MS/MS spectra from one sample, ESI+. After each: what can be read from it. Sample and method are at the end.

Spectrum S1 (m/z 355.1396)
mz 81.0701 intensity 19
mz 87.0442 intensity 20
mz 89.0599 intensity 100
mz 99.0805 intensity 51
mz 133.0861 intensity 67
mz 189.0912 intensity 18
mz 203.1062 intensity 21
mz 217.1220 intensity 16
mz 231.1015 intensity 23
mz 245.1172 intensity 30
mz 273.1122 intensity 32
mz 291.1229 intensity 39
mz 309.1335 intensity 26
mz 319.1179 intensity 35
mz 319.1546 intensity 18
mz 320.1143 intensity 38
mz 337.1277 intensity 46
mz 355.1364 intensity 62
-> No annotation. RT = 4.5 min

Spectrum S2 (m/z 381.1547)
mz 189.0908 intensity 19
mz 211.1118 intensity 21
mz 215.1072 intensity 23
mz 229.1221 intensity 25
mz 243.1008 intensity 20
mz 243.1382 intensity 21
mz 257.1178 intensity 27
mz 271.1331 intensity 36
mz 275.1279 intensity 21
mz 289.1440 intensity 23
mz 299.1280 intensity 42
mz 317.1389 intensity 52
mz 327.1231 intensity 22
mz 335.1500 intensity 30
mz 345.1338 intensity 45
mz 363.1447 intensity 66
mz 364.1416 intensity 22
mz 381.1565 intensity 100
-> Ion C19H25O8+, likely [M+H]+ of C19H24O8; structure open. RT = 4.5 min.
Peaks: 381.1565 C19H25O8+ precursor | 363.1447 C19H23O7+ (H2O lost) | 345.1338 C19H21O6+ (2 H2O lost) | 335.1500 C18H23O6+ (CH2O2 lost) | 327.1231 C19H19O5+ (3 H2O lost) | 317.1389 C18H21O5+ (CH2O2 + H2O lost) | 299.1280 C18H19O4+ (CH6O4 lost) | 289.1440 C17H21O4+ (C2H4O4 lost) | 275.1279 C16H19O4+ | 271.1331 C17H19O3+ | 257.1178 C16H17O3+ | 243.1382 C16H19O2+ | 243.1008 C15H15O3+ | 229.1221 C15H17O2+ | 215.1072 C14H15O2+ | 211.1118 C15H15O+ | 189.0908 C12H13O2+

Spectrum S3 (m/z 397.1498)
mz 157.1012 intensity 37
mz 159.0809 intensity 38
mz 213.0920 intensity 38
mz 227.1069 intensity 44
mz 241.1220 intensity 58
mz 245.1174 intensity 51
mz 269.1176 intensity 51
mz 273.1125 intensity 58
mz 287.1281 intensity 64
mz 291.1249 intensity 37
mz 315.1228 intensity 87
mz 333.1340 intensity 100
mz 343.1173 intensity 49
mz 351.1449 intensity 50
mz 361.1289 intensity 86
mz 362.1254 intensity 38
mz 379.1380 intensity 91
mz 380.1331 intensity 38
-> Unassigned. RT = 4.5 min

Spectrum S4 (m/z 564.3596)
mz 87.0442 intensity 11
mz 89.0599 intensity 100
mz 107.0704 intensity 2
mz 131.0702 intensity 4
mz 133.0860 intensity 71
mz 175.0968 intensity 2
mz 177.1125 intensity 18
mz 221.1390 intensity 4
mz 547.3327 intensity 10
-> Putatively dodecaethylene glycol (C24H50O13, [M+NH4]+): OCCOCCOCCOCCOCCOCCOCCOCCOCCOCCOCCOCCO A positional isomer or stereoisomer could give the same spectrum. (Organic oxygen compounds / Organooxygen compounds). RT = 4.5 min.
Peaks: 547.3327 C24H51O13+ (NH3 lost) | 221.1390 C10H21O5+ | 177.1125 C8H17O4+ | 175.0968 C8H15O4+ | 133.0860 C6H13O3+ | 131.0702 C6H11O3+ | 89.0599 C4H9O2+ | 87.0442 C4H7O2+

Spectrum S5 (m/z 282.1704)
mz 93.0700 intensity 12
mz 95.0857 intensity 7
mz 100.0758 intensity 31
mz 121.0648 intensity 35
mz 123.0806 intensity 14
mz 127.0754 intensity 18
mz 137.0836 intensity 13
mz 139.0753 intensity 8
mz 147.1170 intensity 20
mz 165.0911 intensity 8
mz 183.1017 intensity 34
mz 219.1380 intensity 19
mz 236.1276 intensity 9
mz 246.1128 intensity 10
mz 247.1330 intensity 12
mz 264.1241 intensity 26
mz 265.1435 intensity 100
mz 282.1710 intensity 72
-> The ion is C15H24NO4+. RT = 4.5 min.
Peaks: 282.1710 C15H24NO4+ precursor | 265.1435 C15H21O4+ (NH3 lost) | 247.1330 C15H19O3+ (H2O + NH3 lost) | 236.1276 C13H18NO3+ (C2H6O lost) | 219.1380 C14H19O2+ (CH5NO2 lost) | 183.1017 C10H15O3+ (C5H9NO lost) | 165.0911 C10H13O2+ | 147.1170 C11H15+ | 139.0753 C8H11O2+ | 137.0836 C8H11NO+• | 127.0754 C7H11O2+ | 121.0648 C8H9O+ | 100.0758 C5H10NO+ | 95.0857 C7H11+ | 93.0700 C7H9+

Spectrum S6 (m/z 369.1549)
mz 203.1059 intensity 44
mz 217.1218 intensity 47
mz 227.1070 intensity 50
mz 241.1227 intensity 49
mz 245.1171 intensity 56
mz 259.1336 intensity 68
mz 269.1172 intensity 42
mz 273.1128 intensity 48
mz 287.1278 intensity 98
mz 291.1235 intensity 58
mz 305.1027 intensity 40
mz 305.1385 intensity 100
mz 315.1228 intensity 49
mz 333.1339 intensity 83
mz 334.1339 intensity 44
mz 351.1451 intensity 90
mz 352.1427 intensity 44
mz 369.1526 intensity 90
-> The ion is C18H25O8+. RT = 4.5 min.
Peaks: 369.1526 C18H25O8+ precursor | 351.1451 C18H23O7+ (H2O lost) | 333.1339 C18H21O6+ (2 H2O lost) | 315.1228 C18H19O5+ (3 H2O lost) | 305.1385 C17H21O5+ (CH2O2 + H2O lost) | 305.1027 C16H17O6+ (C2H8O2 lost) | 291.1235 C16H19O5+ (C2H6O3 lost) | 287.1278 C17H19O4+ (CH6O4 lost) | 273.1128 C16H17O4+ (C2H8O4 lost) | 269.1172 C17H17O3+ | 259.1336 C16H19O3+ | 245.1171 C15H17O3+ | 241.1227 C16H17O2+ | 227.1070 C15H15O2+ | 217.1218 C14H17O2+ | 203.1059 C13H15O2+

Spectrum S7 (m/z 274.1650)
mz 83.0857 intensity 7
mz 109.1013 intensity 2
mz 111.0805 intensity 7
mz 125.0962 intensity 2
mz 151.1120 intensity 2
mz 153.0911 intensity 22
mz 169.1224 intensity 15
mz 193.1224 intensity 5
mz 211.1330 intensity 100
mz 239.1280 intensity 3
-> The ion is C13H24NO5+. RT = 4.5 min.
Peaks: 211.1330 C12H19O3+ (CH5NO2 lost) | 193.1224 C12H17O2+ (CH7NO3 lost) | 169.1224 C10H17O2+ | 153.0911 C9H13O2+ | 111.0805 C7H11O+ | 83.0857 C6H11+

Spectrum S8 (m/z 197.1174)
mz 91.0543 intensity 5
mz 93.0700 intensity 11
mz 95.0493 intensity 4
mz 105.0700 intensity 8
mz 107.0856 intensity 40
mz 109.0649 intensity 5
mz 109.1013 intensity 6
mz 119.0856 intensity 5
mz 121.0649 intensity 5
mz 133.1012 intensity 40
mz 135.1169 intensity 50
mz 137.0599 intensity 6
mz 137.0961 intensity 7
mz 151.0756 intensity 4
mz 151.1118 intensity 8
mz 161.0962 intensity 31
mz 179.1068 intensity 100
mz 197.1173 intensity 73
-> Level 2: Loliolide | C11H16O3 | [M+H]+ | CC1(C)CC(O)CC2(C)OC(=O)C=C12 A positional isomer or stereoisomer could give the same spectrum. Compound class: Benzofurans. RT = 4.6 min.
Peaks: 197.1173 C11H17O3+ precursor | 179.1068 C11H15O2+ (H2O lost) | 161.0962 C11H13O+ (2 H2O lost) | 151.1118 C10H15O+ (CH2O2 lost) | 151.0756 C9H11O2+ (C2H6O lost) | 137.0961 C9H13O+ (C2H4O2 lost) | 137.0599 C8H9O2+ (C3H8O lost) | 135.1169 C10H15+ (CH2O3 lost) | 133.1012 C10H13+ (CH2O2 + H2O lost) | 121.0649 C8H9O+ (C3H8O2 lost) | 119.0856 C9H11+ (C2H6O3 lost) | 109.1013 C8H13+ (C3H4O3 lost) | 109.0649 C7H9O+ (C4H8O2 lost) | 107.0856 C8H11+ (C3H6O3 lost) | 105.0700 C8H9+ (C3H8O3 lost) | 95.0493 C6H7O+ | 93.0700 C7H9+ | 91.0543 C7H7+

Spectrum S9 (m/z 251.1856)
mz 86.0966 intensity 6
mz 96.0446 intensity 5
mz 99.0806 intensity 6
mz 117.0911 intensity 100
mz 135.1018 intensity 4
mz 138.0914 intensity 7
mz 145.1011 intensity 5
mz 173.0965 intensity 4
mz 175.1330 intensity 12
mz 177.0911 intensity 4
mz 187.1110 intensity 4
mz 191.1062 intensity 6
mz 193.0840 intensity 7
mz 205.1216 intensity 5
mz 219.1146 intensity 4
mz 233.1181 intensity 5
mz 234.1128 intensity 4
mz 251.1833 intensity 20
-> Ion C12H27O5+, likely [M+H]+ of C12H26O5; structure open. Likely class: Organooxygen compounds. RT = 4.6 min.
Peaks: 251.1833 C12H27O5+ precursor | 175.1330 C9H19O3+ (C3H8O2 lost) | 117.0911 C6H13O2+ | 99.0806 C6H11O+

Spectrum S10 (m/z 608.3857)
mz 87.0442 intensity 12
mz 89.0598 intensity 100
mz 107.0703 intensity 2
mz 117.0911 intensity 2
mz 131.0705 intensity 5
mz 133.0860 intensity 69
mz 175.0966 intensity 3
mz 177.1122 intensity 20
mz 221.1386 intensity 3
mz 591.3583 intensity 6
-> Level 3: C26H54O14 | [M+NH4]+ | HO-PEG13-OH or isomer | OCCOCCOCCOCCOCCOCCOCCOCCOCCOCCOCCOCCOCCO. RT = 4.6 min.
Peaks: 221.1386 C10H21O5+ | 177.1122 C8H17O4+ | 133.0860 C6H13O3+ | 117.0911 C6H13O2+ | 89.0598 C4H9O2+ | 87.0442 C4H7O2+

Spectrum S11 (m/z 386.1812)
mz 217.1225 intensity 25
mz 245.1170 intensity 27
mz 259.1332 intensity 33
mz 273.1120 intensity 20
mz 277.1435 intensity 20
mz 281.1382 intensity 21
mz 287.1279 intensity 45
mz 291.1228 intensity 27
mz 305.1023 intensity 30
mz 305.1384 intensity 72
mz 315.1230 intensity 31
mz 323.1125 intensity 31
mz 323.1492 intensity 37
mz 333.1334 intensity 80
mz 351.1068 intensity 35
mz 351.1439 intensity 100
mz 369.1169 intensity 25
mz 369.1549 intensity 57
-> Ion C18H28NO8+, likely [M+NH4]+ of C18H24O8; structure open. RT = 4.6 min.
Peaks: 369.1549 C18H25O8+ (NH3 lost) | 351.1439 C18H23O7+ (H2O + NH3 lost) | 333.1334 C18H21O6+ (2 H2O + NH3 lost) | 323.1492 C17H23O6+ (CH5NO2 lost) | 323.1125 C16H19O7+ (C2H9NO lost) | 315.1230 C18H19O5+ (H9NO3 lost) | 305.1384 C17H21O5+ (CH7NO3 lost) | 305.1023 C16H17O6+ (C2H11NO2 lost) | 291.1228 C16H19O5+ (C2H9NO3 lost) | 287.1279 C17H19O4+ (CH9NO4 lost) | 281.1382 C15H21O5+ | 277.1435 C16H21O4+ | 273.1120 C16H17O4+ | 259.1332 C16H19O3+ | 245.1170 C15H17O3+ | 217.1225 C14H17O2+

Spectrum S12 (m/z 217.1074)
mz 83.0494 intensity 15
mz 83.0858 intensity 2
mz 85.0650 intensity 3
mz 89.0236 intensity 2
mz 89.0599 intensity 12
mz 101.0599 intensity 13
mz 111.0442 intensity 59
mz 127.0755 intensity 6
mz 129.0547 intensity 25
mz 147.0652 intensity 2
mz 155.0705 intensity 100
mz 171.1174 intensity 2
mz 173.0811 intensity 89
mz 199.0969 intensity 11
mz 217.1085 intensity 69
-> The ion is C10H17O5+. RT = 4.6 min.
Peaks: 217.1085 C10H17O5+ precursor | 199.0969 C10H15O4+ (H2O lost) | 173.0811 C8H13O4+ (C2H4O lost) | 155.0705 C8H11O3+ (C2H6O2 lost) | 129.0547 C6H9O3+ (C4H8O2 lost) | 127.0755 C7H11O2+ (C3H6O3 lost) | 111.0442 C6H7O2+ | 101.0599 C5H9O2+ | 89.0599 C4H9O2+ | 83.0494 C5H7O+

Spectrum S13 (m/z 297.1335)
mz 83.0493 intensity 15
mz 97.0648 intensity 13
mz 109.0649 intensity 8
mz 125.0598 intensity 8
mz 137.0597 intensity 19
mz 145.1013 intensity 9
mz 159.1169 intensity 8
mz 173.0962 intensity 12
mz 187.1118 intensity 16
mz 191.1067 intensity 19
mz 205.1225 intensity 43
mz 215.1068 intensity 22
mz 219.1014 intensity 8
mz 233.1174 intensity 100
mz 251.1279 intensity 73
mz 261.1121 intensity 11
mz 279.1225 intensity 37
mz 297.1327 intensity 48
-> Level 3: related to the [M+H]+ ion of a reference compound, CC1C(=O)OC2C1CCC1(C)C(=O)C(=O)C(O)C(C)C21, with +O (+15.9949 Da). 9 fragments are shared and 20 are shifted. Likely C15H20O6, observed as [M+H]+. The scaffold is a hypothesis. RT = 4.6 min.
Peaks: 297.1327 C15H21O6+ precursor | 279.1225 C15H19O5+ (H2O lost) | 261.1121 C15H17O4+ (2 H2O lost) | 251.1279 C14H19O4+ (CH2O2 lost) | 233.1174 C14H17O3+ (CH2O2 + H2O lost) | 215.1068 C14H15O2+ (CH6O4 lost) | 205.1225 C13H17O2+ (C2H4O4 lost) | 191.1067 C12H15O2+ | 187.1118 C13H15O+ | 173.0962 C12H13O+ | 145.1013 C11H13+ | 125.0598 C7H9O2+ | 109.0649 C7H9O+ | 97.0648 C6H9O+ | 83.0493 C5H7O+

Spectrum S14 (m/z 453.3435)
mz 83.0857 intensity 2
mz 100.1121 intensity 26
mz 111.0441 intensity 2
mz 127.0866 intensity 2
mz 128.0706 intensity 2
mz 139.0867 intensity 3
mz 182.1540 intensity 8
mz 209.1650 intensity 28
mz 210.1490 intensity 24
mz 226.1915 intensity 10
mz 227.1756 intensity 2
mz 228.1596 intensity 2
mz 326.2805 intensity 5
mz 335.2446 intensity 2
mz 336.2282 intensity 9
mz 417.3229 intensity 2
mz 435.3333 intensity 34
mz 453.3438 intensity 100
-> The ion is C24H45N4O4+. Likely class: Lactams. RT = 4.7 min.
Peaks: 453.3438 C24H45N4O4+ precursor | 435.3333 C24H43N4O3+ (H2O lost) | 417.3229 C24H41N4O2+ (2 H2O lost) | 336.2282 C18H30N3O3+ | 335.2446 C18H31N4O2+ | 326.2805 C18H36N3O2+ | 228.1596 C12H22NO3+ | 227.1756 C12H23N2O2+ | 226.1915 C12H24N3O+ | 210.1490 C12H20NO2+ | 209.1650 C12H21N2O+ | 182.1540 C11H20NO+ | 139.0867 C7H11N2O+ | 128.0706 C6H10NO2+ | 127.0866 C6H11N2O+ | 111.0441 C6H7O2+ | 100.1121 C6H14N+ | 83.0857 C6H11+

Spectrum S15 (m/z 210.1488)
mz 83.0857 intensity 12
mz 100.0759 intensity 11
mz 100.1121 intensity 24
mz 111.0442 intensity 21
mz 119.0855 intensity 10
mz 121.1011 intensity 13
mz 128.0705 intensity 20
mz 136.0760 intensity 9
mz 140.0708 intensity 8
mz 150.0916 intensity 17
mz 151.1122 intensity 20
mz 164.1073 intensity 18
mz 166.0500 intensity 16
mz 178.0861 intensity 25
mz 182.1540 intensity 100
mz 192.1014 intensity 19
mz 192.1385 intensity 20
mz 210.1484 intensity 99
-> Tentative composition C12H20NO2+. Co-elutes with S14, which gives this ion as a fragment: possibly formed in the source. RT = 4.7 min.
Peaks: 210.1484 C12H20NO2+ precursor | 192.1385 C12H18NO+ (H2O lost) | 182.1540 C11H20NO+ (CO lost) | 164.1073 C10H14NO+ (C2H6O lost) | 151.1122 C10H15O+ (C2H5NO lost) | 150.0916 C9H12NO+ (C3H8O lost) | 140.0708 C7H10NO2+ (C5H10 lost) | 136.0760 C8H10NO+ (C4H10O lost) | 128.0705 C6H10NO2+ (C6H10 lost) | 121.1011 C9H13+ (C3H7NO2 lost) | 119.0855 C9H11+ (C3H9NO2 lost) | 111.0442 C6H7O2+ (C6H13N lost) | 100.1121 C6H14N+ | 100.0759 C5H10NO+ | 83.0857 C6H11+

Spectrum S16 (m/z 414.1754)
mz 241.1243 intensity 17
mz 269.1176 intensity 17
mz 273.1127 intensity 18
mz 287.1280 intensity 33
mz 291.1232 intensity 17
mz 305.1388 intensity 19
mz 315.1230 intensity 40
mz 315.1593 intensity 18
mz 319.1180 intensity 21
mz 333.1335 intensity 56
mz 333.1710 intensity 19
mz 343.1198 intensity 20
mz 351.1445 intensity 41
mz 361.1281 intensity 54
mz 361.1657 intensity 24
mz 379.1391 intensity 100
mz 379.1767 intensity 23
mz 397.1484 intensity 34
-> Ion C19H28NO9+, likely [M+NH4]+ of C19H24O9; structure open. RT = 4.7 min.
Peaks: 397.1484 C19H25O9+ (NH3 lost) | 379.1391 C19H23O8+ (H2O + NH3 lost) | 361.1281 C19H21O7+ (2 H2O + NH3 lost) | 351.1445 C18H23O7+ (CH5NO2 lost) | 333.1335 C18H21O6+ (CH7NO3 lost) | 319.1180 C17H19O6+ (C2H9NO3 lost) | 315.1230 C18H19O5+ (CH9NO4 lost) | 305.1388 C17H21O5+ | 291.1232 C16H19O5+ | 287.1280 C17H19O4+ | 273.1127 C16H17O4+ | 269.1176 C17H17O3+

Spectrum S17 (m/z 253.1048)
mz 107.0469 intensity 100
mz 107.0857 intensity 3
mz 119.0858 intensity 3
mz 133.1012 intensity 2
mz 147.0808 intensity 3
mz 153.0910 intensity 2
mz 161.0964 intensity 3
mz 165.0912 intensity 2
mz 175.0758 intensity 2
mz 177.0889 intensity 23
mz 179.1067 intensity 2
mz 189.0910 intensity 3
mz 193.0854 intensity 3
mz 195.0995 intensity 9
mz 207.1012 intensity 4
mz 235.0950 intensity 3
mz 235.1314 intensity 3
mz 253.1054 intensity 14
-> Ion C11H18NaO5+, likely [M+Na]+ of C11H18O5; structure open. This ion alone may not settle the call. RT = 4.7 min.
Peaks: 253.1054 C11H18NaO5+ precursor | 195.0995 C9H16NaO3+ (C2H2O2 lost) | 177.0889 C9H14NaO2+ (C2H4O3 lost) | 107.0469 C5H8NaO+

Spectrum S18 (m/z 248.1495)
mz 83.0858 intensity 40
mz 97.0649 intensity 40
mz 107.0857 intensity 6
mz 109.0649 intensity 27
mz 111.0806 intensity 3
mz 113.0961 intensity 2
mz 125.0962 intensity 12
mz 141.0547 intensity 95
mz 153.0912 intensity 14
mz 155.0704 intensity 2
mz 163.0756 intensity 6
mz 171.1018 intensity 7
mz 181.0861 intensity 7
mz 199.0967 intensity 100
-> Ion C11H22NO5+, likely [M+NH4]+ of C11H18O5; structure open. RT = 4.7 min.
Peaks: 199.0967 C10H15O4+ (CH7NO lost) | 181.0861 C10H13O3+ (CH9NO2 lost) | 171.1018 C9H15O3+ (C2H7NO2 lost) | 163.0756 C10H11O2+ (CH11NO3 lost) | 153.0912 C9H13O2+ (C2H9NO3 lost) | 125.0962 C8H13O+ | 109.0649 C7H9O+ | 107.0857 C8H11+ | 97.0649 C6H9O+ | 83.0858 C6H11+

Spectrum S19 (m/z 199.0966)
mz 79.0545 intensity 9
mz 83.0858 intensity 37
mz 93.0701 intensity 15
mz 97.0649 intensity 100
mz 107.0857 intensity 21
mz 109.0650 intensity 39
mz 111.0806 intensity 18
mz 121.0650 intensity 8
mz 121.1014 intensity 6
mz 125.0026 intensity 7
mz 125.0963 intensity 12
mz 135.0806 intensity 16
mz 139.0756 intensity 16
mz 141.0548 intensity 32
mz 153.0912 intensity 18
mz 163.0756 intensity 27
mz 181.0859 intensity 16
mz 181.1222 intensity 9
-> The ion is C10H15O4+. RT = 4.7 min.
Peaks: 181.0859 C10H13O3+ (H2O lost) | 163.0756 C10H11O2+ (2 H2O lost) | 153.0912 C9H13O2+ (CH2O2 lost) | 141.0548 C7H9O3+ (C3H6O lost) | 139.0756 C8H11O2+ (C2H4O2 lost) | 135.0806 C9H11O+ (CH2O2 + H2O lost) | 125.0963 C8H13O+ (C2H2O3 lost) | 121.1014 C9H13+ (CH2O4 lost) | 121.0650 C8H9O+ (C2H6O3 lost) | 111.0806 C7H11O+ (C3H4O3 lost) | 109.0650 C7H9O+ (C3H6O3 lost) | 107.0857 C8H11+ (C2H4O4 lost) | 97.0649 C6H9O+ | 93.0701 C7H9+ | 83.0858 C6H11+ | 79.0545 C6H7+

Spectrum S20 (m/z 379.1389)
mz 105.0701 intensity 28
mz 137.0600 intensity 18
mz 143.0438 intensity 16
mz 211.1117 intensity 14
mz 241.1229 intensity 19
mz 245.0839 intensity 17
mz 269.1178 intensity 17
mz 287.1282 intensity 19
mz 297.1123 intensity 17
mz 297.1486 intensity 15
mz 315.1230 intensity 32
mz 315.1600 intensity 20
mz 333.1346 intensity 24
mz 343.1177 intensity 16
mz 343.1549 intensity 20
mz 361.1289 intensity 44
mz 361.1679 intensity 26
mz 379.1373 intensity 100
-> Tentative composition C19H23O8+. RT = 4.8 min.
Peaks: 379.1373 C19H23O8+ precursor | 361.1289 C19H21O7+ (H2O lost) | 343.1177 C19H19O6+ (2 H2O lost) | 333.1346 C18H21O6+ (CH2O2 lost) | 315.1230 C18H19O5+ (CH2O2 + H2O lost) | 297.1123 C18H17O4+ (CH6O4 lost) | 287.1282 C17H19O4+ (C2H4O4 lost) | 269.1178 C17H17O3+ | 241.1229 C16H17O2+ | 211.1117 C15H15O+ | 137.0600 C8H9O2+ | 105.0701 C8H9+

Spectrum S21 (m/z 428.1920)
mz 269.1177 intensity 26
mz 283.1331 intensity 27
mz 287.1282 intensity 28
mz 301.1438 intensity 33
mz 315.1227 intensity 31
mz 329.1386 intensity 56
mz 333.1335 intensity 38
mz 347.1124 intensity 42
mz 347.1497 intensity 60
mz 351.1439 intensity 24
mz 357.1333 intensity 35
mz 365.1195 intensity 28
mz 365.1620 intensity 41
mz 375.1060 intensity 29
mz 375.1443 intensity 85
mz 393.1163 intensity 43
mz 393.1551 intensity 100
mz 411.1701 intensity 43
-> Ion C20H30NO9+, likely [M+NH4]+ of C20H26O9; structure open. RT = 4.8 min.
Peaks: 393.1551 C20H25O8+ (H2O + NH3 lost) | 375.1443 C20H23O7+ (2 H2O + NH3 lost) | 357.1333 C20H21O6+ (H9NO3 lost) | 351.1439 C18H23O7+ (C2H7NO2 lost) | 347.1497 C19H23O6+ (CH7NO3 lost) | 347.1124 C18H19O7+ (C2H11NO2 lost) | 333.1335 C18H21O6+ (C2H9NO3 lost) | 329.1386 C19H21O5+ (CH9NO4 lost) | 315.1227 C18H19O5+ | 301.1438 C18H21O4+ | 287.1282 C17H19O4+ | 283.1331 C18H19O3+ | 269.1177 C17H17O3+

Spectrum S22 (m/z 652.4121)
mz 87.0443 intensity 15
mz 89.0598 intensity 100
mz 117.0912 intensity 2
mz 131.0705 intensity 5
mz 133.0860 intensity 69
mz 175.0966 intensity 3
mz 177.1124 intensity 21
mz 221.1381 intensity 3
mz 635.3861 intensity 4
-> [M+NH4]+ of C28H58O15. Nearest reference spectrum HO-PEG14-OH, OCCOCCOCCOCCOCCOCCOCCOCCOCCOCCOCCOCCOCCOCCO; the fit is partial, so an isomer is as likely. RT = 4.8 min.
Peaks: 635.3861 C28H59O15+ (NH3 lost) | 221.1381 C10H21O5+ | 177.1124 C8H17O4+ | 175.0966 C8H15O4+ | 133.0860 C6H13O3+ | 131.0705 C6H11O3+ | 117.0912 C6H13O2+ | 89.0598 C4H9O2+ | 87.0443 C4H7O2+

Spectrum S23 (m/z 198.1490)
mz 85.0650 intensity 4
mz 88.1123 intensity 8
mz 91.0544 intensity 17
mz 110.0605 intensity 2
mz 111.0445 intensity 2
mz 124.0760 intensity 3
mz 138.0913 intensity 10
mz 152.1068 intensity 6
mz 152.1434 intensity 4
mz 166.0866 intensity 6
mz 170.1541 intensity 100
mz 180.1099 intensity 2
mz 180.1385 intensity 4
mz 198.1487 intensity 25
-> The ion is C11H20NO2+. RT = 4.8 min.
Peaks: 198.1487 C11H20NO2+ precursor | 180.1385 C11H18NO+ (H2O lost) | 170.1541 C10H20NO+ (CO lost) | 152.1434 C10H18N+ (CH2O2 lost) | 152.1068 C9H14NO+ (C2H6O lost) | 138.0913 C8H12NO+ (C3H8O lost) | 91.0544 C7H7+ | 88.1123 C5H14N+ | 85.0650 C5H9O+

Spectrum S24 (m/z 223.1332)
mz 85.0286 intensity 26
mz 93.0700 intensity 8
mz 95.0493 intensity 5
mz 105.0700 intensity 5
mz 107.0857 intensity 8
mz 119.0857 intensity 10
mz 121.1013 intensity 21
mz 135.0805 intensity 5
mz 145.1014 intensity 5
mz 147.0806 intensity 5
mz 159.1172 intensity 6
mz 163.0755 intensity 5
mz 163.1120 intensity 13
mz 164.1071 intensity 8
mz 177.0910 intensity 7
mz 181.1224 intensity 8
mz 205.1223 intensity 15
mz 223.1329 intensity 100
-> Ion C13H19O3+, likely [M+H]+ of C13H18O3; structure open. RT = 4.8 min.
Peaks: 223.1329 C13H19O3+ precursor | 205.1223 C13H17O2+ (H2O lost) | 181.1224 C11H17O2+ (C2H2O lost) | 177.0910 C11H13O2+ (C2H6O lost) | 163.1120 C11H15O+ (C2H4O2 lost) | 163.0755 C10H11O2+ (C3H8O lost) | 159.1172 C12H15+ (CH2O2 + H2O lost) | 147.0806 C10H11O+ (C3H8O2 lost) | 145.1014 C11H13+ (C2H6O3 lost) | 135.0805 C9H11O+ (C4H8O2 lost) | 121.1013 C9H13+ | 119.0857 C9H11+ | 107.0857 C8H11+ | 105.0700 C8H9+ | 95.0493 C6H7O+ | 93.0700 C7H9+ | 85.0286 C4H5O2+

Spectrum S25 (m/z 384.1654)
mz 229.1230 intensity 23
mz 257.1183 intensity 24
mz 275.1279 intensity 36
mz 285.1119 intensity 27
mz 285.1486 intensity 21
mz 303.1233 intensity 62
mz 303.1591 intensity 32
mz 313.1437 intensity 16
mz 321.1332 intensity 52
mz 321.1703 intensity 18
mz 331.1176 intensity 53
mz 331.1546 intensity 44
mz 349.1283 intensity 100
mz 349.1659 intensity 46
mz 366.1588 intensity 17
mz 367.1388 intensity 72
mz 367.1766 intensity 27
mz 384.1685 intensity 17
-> Ion C18H26NO8+, likely [M+NH4]+ of C18H22O8; structure open. RT = 4.9 min.
Peaks: 384.1685 C18H26NO8+ precursor | 367.1388 C18H23O8+ (NH3 lost) | 349.1283 C18H21O7+ (H2O + NH3 lost) | 331.1176 C18H19O6+ (2 H2O + NH3 lost) | 321.1332 C17H21O6+ (CH5NO2 lost) | 303.1233 C17H19O5+ (CH7NO3 lost) | 285.1119 C17H17O4+ (CH9NO4 lost) | 275.1279 C16H19O4+ | 257.1183 C16H17O3+ | 229.1230 C15H17O2+

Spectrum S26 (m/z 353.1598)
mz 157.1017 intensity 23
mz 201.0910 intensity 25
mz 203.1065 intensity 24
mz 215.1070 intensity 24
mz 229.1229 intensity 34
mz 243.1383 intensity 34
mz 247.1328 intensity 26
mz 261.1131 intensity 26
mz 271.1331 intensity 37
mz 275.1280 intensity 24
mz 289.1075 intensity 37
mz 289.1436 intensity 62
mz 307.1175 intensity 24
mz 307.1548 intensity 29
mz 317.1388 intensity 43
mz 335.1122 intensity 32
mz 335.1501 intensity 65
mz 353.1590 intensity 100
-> Ion C18H25O7+, likely [M+H]+ of C18H24O7; structure open. RT = 4.9 min.
Peaks: 353.1590 C18H25O7+ precursor | 335.1501 C18H23O6+ (H2O lost) | 317.1388 C18H21O5+ (2 H2O lost) | 307.1548 C17H23O5+ (CH2O2 lost) | 307.1175 C16H19O6+ (C2H6O lost) | 289.1436 C17H21O4+ (CH2O2 + H2O lost) | 289.1075 C16H17O5+ (C2H8O2 lost) | 275.1280 C16H19O4+ (C2H6O3 lost) | 271.1331 C17H19O3+ (CH6O4 lost) | 261.1131 C15H17O4+ (C3H8O3 lost) | 247.1328 C15H19O3+ | 243.1383 C16H19O2+ | 229.1229 C15H17O2+ | 215.1070 C14H15O2+ | 203.1065 C13H15O2+ | 201.0910 C13H13O2+ | 157.1017 C12H13+

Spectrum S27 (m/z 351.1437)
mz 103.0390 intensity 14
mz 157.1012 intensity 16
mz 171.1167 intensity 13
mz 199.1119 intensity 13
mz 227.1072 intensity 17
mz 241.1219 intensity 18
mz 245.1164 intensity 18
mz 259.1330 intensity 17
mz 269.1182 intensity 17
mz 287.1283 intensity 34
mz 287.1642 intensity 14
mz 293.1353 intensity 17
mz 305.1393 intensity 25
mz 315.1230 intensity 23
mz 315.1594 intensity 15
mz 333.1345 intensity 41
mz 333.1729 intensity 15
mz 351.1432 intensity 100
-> Ion C18H23O7+, likely [M+H]+ of C18H22O7; structure open. RT = 4.9 min.
Peaks: 351.1432 C18H23O7+ precursor | 333.1345 C18H21O6+ (H2O lost) | 315.1230 C18H19O5+ (2 H2O lost) | 305.1393 C17H21O5+ (CH2O2 lost) | 287.1283 C17H19O4+ (CH2O2 + H2O lost) | 269.1182 C17H17O3+ (CH6O4 lost) | 259.1330 C16H19O3+ (C2H4O4 lost) | 245.1164 C15H17O3+ | 241.1219 C16H17O2+ | 227.1072 C15H15O2+ | 199.1119 C14H15O+ | 171.1167 C13H15+ | 157.1012 C12H13+ | 103.0390 C4H7O3+

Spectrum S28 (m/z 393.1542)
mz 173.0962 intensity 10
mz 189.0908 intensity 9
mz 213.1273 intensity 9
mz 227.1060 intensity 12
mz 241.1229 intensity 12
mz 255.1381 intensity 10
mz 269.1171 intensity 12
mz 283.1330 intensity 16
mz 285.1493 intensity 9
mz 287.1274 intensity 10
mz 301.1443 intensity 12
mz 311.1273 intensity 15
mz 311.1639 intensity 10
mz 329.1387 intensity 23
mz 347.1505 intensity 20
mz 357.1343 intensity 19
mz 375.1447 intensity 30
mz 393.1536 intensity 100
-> The ion is C20H25O8+. RT = 4.9 min.
Peaks: 393.1536 C20H25O8+ precursor | 375.1447 C20H23O7+ (H2O lost) | 357.1343 C20H21O6+ (2 H2O lost) | 329.1387 C19H21O5+ (CH2O2 + H2O lost) | 311.1273 C19H19O4+ (CH6O4 lost) | 301.1443 C18H21O4+ (C2H4O4 lost) | 287.1274 C17H19O4+ | 285.1493 C18H21O3+ | 283.1330 C18H19O3+ | 269.1171 C17H17O3+ | 255.1381 C17H19O2+ | 241.1229 C16H17O2+ | 227.1060 C15H15O2+ | 213.1273 C15H17O+ | 189.0908 C12H13O2+ | 173.0962 C12H13O+

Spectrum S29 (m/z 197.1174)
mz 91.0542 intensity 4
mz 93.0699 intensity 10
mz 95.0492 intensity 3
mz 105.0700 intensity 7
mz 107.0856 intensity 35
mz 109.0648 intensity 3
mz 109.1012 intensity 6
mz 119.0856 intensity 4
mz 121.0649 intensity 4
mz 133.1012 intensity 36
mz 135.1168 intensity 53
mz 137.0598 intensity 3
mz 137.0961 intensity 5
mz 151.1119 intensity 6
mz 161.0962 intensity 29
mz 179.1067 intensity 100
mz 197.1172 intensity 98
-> [M+H]+ of Loliolide (C11H16O3); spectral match. CC1(C)CC(O)CC2(C)OC(=O)C=C12. RT = 4.9 min.
Peaks: 197.1172 C11H17O3+ precursor | 179.1067 C11H15O2+ (H2O lost) | 161.0962 C11H13O+ (2 H2O lost) | 151.1119 C10H15O+ (CH2O2 lost) | 137.0961 C9H13O+ (C2H4O2 lost) | 137.0598 C8H9O2+ (C3H8O lost) | 135.1168 C10H15+ (CH2O3 lost) | 133.1012 C10H13+ (CH2O2 + H2O lost) | 121.0649 C8H9O+ (C3H8O2 lost) | 119.0856 C9H11+ (C2H6O3 lost) | 109.1012 C8H13+ (C3H4O3 lost) | 109.0648 C7H9O+ (C4H8O2 lost) | 107.0856 C8H11+ (C3H6O3 lost) | 105.0700 C8H9+ (C3H8O3 lost) | 95.0492 C6H7O+ | 93.0699 C7H9+ | 91.0542 C7H7+

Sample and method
Source given for the study: environmental samples
Instrument: Q Exactive
Study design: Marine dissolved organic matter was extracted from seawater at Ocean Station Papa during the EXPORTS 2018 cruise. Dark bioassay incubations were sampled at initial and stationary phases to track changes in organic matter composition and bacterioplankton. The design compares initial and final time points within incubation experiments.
This injection: setting: dark incubation experiment; material: seawater dissolved organic matter extract; extract: PPL solid-phase extraction, methanol eluate
Title: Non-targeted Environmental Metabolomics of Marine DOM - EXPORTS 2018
